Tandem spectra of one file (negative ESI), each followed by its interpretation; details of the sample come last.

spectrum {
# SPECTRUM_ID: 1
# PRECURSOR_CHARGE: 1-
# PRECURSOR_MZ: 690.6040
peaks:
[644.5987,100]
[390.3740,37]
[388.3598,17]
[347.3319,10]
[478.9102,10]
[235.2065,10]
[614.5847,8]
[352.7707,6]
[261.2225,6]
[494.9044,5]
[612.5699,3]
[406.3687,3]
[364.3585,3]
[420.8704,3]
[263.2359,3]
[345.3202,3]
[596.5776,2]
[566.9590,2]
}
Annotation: Composition C43H80NO5-; not identified further. RT 21.7 min. CE 30.
Peaks: 235.2065 = C16H27O-; 261.2225 = C18H29O-; 347.3319 = C24H43O-; 390.3740 = C26H48NO-; 644.5987 = C42H78NO3-

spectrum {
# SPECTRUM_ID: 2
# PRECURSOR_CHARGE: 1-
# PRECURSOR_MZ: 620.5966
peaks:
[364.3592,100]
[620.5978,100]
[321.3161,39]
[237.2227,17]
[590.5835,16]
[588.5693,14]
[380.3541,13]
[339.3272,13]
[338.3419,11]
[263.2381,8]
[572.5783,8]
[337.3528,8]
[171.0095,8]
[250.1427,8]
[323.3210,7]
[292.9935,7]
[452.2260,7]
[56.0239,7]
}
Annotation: C40H79NO3, [M-H]-: Cer 40:1;O2 or an isomer (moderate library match). RT 22.2 min. CE 30.
Peaks: 237.2227 = C16H29O-; 263.2381 = C18H31O-; 321.3161 = C22H41O-; 338.3419 = C22H44NO-; 339.3272 = C22H43O2-; 364.3592 = C24H46NO-; 380.3541 = C24H46NO2-; 572.5783 = C39H74NO-; 620.5978 = C40H78NO3- precursor

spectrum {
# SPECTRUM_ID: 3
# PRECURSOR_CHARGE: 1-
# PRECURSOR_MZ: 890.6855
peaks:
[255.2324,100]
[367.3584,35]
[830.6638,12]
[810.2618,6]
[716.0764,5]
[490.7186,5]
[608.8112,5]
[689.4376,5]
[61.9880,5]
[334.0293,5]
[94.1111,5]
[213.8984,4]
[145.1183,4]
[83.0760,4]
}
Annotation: PC 16:0_24:0, C48H96NO8P, [M+HCOO]-; phosphatidylcholine by its class-specific fragments. Branching and the place of the chain on the backbone are not determined. RT 22.2 min. CE 30.
Peaks: 255.2324 = C16H31O2-; 367.3584 = C24H47O2-; 830.6638 = C47H93NO8P-

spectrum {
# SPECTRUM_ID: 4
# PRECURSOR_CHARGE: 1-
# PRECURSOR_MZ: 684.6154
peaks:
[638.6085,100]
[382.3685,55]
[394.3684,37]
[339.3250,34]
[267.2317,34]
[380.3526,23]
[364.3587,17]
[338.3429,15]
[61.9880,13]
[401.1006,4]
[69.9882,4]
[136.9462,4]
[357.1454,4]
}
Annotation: Composition C41H82NO6-; not identified further. Class: Sphingolipids. RT 21.9 min. CE 30.
Peaks: 338.3429 = C22H44NO-; 364.3587 = C24H46NO-; 380.3526 = C24H46NO2-; 382.3685 = C24H48NO2-; 394.3684 = C25H48NO2-; 638.6085 = C40H80NO4-

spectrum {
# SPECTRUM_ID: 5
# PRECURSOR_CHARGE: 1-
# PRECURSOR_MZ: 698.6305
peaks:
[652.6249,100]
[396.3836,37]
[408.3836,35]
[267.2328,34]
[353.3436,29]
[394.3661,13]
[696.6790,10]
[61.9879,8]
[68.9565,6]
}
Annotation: Composition C42H84NO6-; not identified further. Class: Sphingolipids. RT 22.2 min. CE 30.
Peaks: 267.2328 = C17H31O2-; 396.3836 = C25H50NO2-; 408.3836 = C26H50NO2-; 652.6249 = C41H82NO4-

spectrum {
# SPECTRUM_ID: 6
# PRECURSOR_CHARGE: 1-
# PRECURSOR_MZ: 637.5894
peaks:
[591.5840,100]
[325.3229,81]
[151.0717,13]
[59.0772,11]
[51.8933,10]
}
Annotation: Composition C39H77N2O4-; not identified further. RT 22.0 min. CE 30.
Peaks: 151.0717 = C4H11N2O4-; 325.3229 = C20H41N2O-; 591.5840 = C38H75N2O2-

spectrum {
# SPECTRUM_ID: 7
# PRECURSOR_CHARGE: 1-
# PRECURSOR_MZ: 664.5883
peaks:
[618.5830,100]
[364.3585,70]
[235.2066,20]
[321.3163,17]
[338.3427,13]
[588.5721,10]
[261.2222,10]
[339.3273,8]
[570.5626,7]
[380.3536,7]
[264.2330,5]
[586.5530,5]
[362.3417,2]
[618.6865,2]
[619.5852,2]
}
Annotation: Composition C41H78NO5-; not identified further. RT 21.6 min. CE 30.
Peaks: 235.2066 = C16H27O-; 261.2222 = C18H29O-; 264.2330 = C17H30NO-; 321.3163 = C22H41O-; 338.3427 = C22H44NO-; 339.3273 = C22H43O2-; 364.3585 = C24H46NO-; 380.3536 = C24H46NO2-; 570.5626 = C39H72NO-; 588.5721 = C39H74NO2-; 618.5830 = C40H76NO3-

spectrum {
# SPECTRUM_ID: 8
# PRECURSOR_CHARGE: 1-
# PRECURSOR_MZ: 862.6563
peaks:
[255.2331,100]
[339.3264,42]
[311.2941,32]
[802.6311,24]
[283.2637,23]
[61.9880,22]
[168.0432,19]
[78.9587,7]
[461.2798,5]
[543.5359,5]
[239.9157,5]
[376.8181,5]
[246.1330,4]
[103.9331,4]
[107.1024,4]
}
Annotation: Lipid: PC 38:0 (C46H92NO8P, [M+HCOO]-). RT 21.6 min. CE 30.
Peaks: 78.9587 = O3P-; 168.0432 = C4H11NO4P-; 255.2331 = C16H31O2-; 283.2637 = C18H35O2-; 339.3264 = C22H43O2-; 543.5359 = C34H71O4-; 802.6311 = C45H89NO8P-

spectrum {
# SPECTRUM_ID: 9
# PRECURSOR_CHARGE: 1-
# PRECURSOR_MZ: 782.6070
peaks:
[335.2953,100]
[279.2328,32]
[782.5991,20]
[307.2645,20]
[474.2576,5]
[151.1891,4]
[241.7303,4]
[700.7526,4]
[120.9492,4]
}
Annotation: Likely formula C45H86NO7P ([M-H]-, ion C45H85NO7P-). RT 21.7 min. CE 30.
Peaks: 279.2328 = C18H31O2-; 307.2645 = C20H35O2-; 335.2953 = C22H39O2-; 782.5991 = C45H85NO7P- precursor

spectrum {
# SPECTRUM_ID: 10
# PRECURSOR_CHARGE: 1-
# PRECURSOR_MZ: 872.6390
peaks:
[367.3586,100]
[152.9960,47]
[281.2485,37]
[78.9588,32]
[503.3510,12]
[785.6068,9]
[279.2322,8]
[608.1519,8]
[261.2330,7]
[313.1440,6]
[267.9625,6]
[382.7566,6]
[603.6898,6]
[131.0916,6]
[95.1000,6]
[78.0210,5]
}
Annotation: Fragments are those of a phosphatidylserine. Mass fits PS 18:1_24:0, C48H92NO10P, as [M-H]-. RT 21.6 min. CE 30.
Peaks: 78.9588 = O3P-; 152.9960 = C3H6O5P-; 279.2322 = C18H31O2-; 281.2485 = C18H33O2-; 313.1440 = C19H21O4-; 367.3586 = C24H47O2-; 503.3510 = C27H52O6P-; 785.6068 = C45H86O8P-

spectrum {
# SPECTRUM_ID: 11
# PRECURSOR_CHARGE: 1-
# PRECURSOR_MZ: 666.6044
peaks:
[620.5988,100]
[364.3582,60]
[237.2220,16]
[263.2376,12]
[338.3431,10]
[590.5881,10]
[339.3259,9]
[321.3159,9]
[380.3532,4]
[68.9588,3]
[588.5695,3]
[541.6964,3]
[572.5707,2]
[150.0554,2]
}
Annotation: Composition C41H80NO5-; not identified further. RT 22.3 min. CE 30.
Peaks: 237.2220 = C16H29O-; 263.2376 = C18H31O-; 321.3159 = C22H41O-; 338.3431 = C22H44NO-; 339.3259 = C22H43O2-; 364.3582 = C24H46NO-; 380.3532 = C24H46NO2-; 590.5881 = C39H76NO2-; 620.5988 = C40H78NO3-

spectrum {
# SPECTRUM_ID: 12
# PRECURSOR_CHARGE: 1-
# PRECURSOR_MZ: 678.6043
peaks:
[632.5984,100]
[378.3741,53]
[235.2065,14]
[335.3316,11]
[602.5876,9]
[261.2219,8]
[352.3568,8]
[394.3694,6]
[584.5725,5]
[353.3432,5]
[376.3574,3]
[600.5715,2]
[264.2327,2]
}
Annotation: Composition C42H80NO5-; not identified further. RT 22.0 min. CE 30.
Peaks: 235.2065 = C16H27O-; 261.2219 = C18H29O-; 335.3316 = C23H43O-; 353.3432 = C23H45O2-; 378.3741 = C25H48NO-; 394.3694 = C25H48NO2-; 602.5876 = C40H76NO2-; 632.5984 = C41H78NO3-

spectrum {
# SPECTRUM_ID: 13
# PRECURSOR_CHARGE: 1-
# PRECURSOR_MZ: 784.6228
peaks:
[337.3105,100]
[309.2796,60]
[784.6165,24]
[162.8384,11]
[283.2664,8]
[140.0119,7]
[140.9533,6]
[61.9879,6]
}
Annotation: Likely formula C45H88NO7P ([M-H]-, ion C45H87NO7P-). Class: Glycerophospholipids. RT 22.2 min. CE 30.
Peaks: 140.0119 = C2H7NO4P-; 309.2796 = C20H37O2-; 337.3105 = C22H41O2-; 784.6165 = C45H87NO7P- precursor

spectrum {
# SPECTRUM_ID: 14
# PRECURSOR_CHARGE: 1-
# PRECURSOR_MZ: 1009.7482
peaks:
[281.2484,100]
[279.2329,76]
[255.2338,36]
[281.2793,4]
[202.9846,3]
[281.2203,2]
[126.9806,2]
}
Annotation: Likely formula C58H107O11P ([M-H]-, ion C58H106O11P-). RT 22.2 min. CE 30.
Peaks: 255.2338 = C16H31O2-; 279.2329 = C18H31O2-; 281.2484 = C18H33O2-
Possible structures for C58H107O11P [M-H]- (probability): 0.30 CCCCCC=CCC=CCCCCCCCC(=O)OC(COC(=O)CCCCCCCC=CCCCCCCCC)COP(=O)(O)OCC(CO)OC(=O)CCCCCCCCCCCCCCC; 0.07 CCCCCC=CCC=CCCCCCCCC(=O)OC(CO)COP(=O)(O)OCC(COC(=O)CCCCCCCCCCCCCCC)OC(=O)CCCCCCCC=CCCCCCCCC (in silico); 0.63 something else

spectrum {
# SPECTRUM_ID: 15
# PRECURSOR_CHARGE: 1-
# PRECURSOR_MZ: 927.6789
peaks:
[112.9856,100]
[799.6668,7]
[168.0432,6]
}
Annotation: Composition C49H97N2NaO10P-; not identified further. This ion alone may not settle the call. RT 21.8 min. CE 30.
Peaks: 112.9856 = C2H2NaO4-

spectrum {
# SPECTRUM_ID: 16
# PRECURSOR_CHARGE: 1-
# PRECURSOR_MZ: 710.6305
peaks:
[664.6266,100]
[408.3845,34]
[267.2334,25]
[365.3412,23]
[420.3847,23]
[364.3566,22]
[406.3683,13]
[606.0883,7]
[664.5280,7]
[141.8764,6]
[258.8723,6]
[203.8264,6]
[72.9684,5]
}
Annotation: Composition C43H84NO6-; not identified further. Class: Sphingolipids. RT 21.8 min. CE 30.
Peaks: 267.2334 = C17H31O2-; 406.3683 = C26H48NO2-; 408.3845 = C26H50NO2-; 420.3847 = C27H50NO2-; 664.6266 = C42H82NO4-

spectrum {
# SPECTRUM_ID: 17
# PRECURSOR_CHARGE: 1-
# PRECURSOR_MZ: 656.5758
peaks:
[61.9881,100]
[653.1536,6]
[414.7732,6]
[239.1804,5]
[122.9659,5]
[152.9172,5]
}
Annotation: Composition C40H79ClNO3-; not identified further. This ion alone may not settle the call. RT 22.2 min. CE 30.

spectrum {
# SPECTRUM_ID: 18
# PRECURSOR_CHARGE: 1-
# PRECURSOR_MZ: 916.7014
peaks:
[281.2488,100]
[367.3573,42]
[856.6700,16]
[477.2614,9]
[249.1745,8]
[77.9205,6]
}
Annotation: Likely formula C50H98NO8P ([M+HCOO]-, ion C51H99NO10P-). RT 22.2 min. CE 30.
Peaks: 281.2488 = C18H33O2-; 367.3573 = C24H47O2-; 477.2614 = C23H42O8P-

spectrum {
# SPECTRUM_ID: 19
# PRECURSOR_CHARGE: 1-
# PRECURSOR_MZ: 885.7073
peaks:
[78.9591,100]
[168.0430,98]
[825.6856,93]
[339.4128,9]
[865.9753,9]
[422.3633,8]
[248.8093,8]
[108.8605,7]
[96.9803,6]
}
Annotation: Fragments are those of a sphingomyelin. Mass fits SM 44:2;O2, C49H97N2O6P, as [M+HCOO]-. Sum composition; the individual chains are not resolved. RT 21.6 min. CE 30.
Peaks: 78.9591 = O3P-; 168.0430 = C4H11NO4P-; 422.3633 = C26H48NO3-; 825.6856 = C48H94N2O6P-

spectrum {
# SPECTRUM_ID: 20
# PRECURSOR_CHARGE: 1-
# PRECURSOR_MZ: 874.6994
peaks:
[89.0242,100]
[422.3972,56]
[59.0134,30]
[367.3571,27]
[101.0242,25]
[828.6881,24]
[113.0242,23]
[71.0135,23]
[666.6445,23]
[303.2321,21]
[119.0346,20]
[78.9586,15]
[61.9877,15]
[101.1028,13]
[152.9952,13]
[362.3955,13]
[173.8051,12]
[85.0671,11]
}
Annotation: Composition C49H96NO11-; not identified further. RT 21.6 min. CE 30.
Peaks: 59.0134 = C2H3O2-; 71.0135 = C3H3O2-; 89.0242 = C3H5O3-; 101.0242 = C4H5O3-; 113.0242 = C5H5O3-; 119.0346 = C4H7O4-; 303.2321 = C20H31O2-; 367.3571 = C24H47O2-

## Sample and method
Instrument: Thermo Q Exactive Orbitrap
Run type: pooled QC
Method: negative mode
Run details: chromatography: Reversed phase; Imtakt Cadenza CD-C18 (150 x 2.1mm, 3um); genotype: WT; sample source: Heart; material: Heart
Title: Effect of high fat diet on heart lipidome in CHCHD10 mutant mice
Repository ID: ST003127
